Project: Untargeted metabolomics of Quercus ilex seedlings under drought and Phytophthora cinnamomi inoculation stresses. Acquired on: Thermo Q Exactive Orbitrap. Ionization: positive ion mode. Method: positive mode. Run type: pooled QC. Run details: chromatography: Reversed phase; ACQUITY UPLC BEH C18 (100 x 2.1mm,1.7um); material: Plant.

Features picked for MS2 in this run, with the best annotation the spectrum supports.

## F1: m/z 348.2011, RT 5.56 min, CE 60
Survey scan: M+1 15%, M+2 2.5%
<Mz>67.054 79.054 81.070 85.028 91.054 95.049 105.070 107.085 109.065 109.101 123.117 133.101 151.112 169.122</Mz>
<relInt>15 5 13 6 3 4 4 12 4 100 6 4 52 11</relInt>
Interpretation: Likely formula C16H26O7 ([M+NH4]+, ion C16H30NO7+).
Fragment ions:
  67.054 C5H7+
  79.054 C6H7+
  81.070 C6H9+
  85.028 C4H5O2+
  107.085 C8H11+
  109.065 C7H9O+
  109.101 C8H13+
  123.117 C9H15+
  133.101 C10H13+
  151.112 C10H15O+
  169.122 C10H17O2+

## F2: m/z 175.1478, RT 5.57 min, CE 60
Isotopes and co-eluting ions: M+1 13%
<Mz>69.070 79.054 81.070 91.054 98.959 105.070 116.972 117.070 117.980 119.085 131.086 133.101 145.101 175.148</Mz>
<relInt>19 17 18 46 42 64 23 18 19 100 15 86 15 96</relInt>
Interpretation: Ion formula C13H19+; adduct and structure open.
Fragment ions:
  69.070 C5H9+
  79.054 C6H7+ loss of C7H12
  81.070 C6H9+ loss of C7H10
  91.054 C7H7+ loss of C6H12
  105.070 C8H9+ loss of C5H10
  117.070 C9H9+ loss of C4H10
  119.085 C9H11+ loss of C4H8
  131.086 C10H11+ loss of C3H8
  133.101 C10H13+ loss of C3H6
  145.101 C11H13+ loss of C2H6
  175.148 C13H19+ precursor

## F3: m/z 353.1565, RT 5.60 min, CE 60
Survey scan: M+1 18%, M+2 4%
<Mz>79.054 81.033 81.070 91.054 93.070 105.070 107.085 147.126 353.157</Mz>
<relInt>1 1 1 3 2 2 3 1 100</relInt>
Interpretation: Likely formula C16H26O7 ([M+Na]+, ion C16H26NaO7+). Another ion of the same compound would help confirm this.
Fragment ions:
  79.054 C6H7+
  81.033 C5H5O+
  81.070 C6H9+
  91.054 C7H7+
  93.070 C7H9+
  105.070 C8H9+
  107.085 C8H11+
  353.157 C16H26NaO7+ precursor

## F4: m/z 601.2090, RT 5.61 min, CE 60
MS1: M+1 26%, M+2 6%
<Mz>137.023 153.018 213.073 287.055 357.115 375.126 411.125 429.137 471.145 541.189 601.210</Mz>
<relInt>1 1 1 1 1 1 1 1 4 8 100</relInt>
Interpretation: Likely formula C25H38O15 ([M+Na]+, ion C25H38NaO15+).
Fragment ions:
  137.023 C7H5O3+
  153.018 C7H5O4+
  213.073 C8H14NaO5+
  287.055 C15H11O6+
  357.115 C14H22NaO9+
  375.126 C14H24NaO10+
  411.125 C17H24NaO10+
  429.137 C17H26NaO11+
  541.189 C23H34NaO13+ loss of C2H4O2
  601.210 C25H38NaO15+ precursor

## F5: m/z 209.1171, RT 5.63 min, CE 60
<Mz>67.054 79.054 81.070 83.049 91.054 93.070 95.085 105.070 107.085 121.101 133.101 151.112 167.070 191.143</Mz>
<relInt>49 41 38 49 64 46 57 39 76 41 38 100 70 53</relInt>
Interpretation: Ion formula C12H17O3+; adduct and structure open.
Fragment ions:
  67.054 C5H7+
  79.054 C6H7+
  81.070 C6H9+
  83.049 C5H7O+
  91.054 C7H7+
  93.070 C7H9+
  95.085 C7H11+
  105.070 C8H9+
  107.085 C8H11+
  121.101 C9H13+ loss of C3H4O3
  133.101 C10H13+ loss of C2H4O3
  151.112 C10H15O+ loss of C2H2O2
  167.070 C9H11O3+ loss of C3H6

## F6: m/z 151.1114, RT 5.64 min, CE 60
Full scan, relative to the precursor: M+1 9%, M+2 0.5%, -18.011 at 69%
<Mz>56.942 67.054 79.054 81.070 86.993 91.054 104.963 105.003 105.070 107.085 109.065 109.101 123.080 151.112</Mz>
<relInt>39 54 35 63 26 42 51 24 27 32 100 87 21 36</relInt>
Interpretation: Ion formula C10H15O+; adduct and structure open.
Fragment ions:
  67.054 C5H7+ loss of C5H8O
  79.054 C6H7+ loss of C4H8O
  81.070 C6H9+ loss of C4H6O
  91.054 C7H7+ loss of C3H8O
  105.070 C8H9+ loss of C2H6O
  107.085 C8H11+ loss of C2H4O
  109.065 C7H9O+ loss of C3H6
  109.101 C8H13+ loss of C2H2O
  123.080 C8H11O+ loss of C2H4
  151.112 C10H15O+ precursor

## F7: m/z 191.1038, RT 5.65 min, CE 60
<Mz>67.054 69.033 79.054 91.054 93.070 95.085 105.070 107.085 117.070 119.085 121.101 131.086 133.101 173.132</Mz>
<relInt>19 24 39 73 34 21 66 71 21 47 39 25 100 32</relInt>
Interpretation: Ion formula C10H16NaO2+; adduct and structure open. Another ion of the same compound would help confirm this.
Fragment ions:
  67.054 C5H7+
  69.033 C4H5O+
  79.054 C6H7+
  91.054 C7H7+
  93.070 C7H9+ loss of C3H7NaO2
  95.085 C7H11+ loss of C3H5NaO2
  105.070 C8H9+ loss of C2H7NaO2
  107.085 C8H11+ loss of C2H5NaO2
  117.070 C9H9+ loss of CH7NaO2
  119.085 C9H11+ loss of CH5NaO2
  121.101 C9H13+ loss of CH3NaO2
  131.086 C10H11+ loss of H5NaO2
  133.101 C10H13+ loss of H3NaO2

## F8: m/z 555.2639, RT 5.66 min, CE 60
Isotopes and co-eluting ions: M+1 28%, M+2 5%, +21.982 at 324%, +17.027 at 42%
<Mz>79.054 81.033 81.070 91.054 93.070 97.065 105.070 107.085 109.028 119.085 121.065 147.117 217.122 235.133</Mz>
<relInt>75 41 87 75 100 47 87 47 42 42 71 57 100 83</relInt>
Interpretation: Formula C24H42O14 ([M+H]+), rings plus double bonds: 4. No structure assigned.
Fragment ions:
  79.054 C6H7+
  81.033 C5H5O+
  81.070 C6H9+
  91.054 C7H7+
  93.070 C7H9+
  97.065 C6H9O+
  105.070 C8H9+
  107.085 C8H11+
  109.028 C6H5O2+
  119.085 C9H11+
  121.065 C8H9O+
  147.117 C11H15+
  217.122 C14H17O2+
  235.133 C14H19O3+
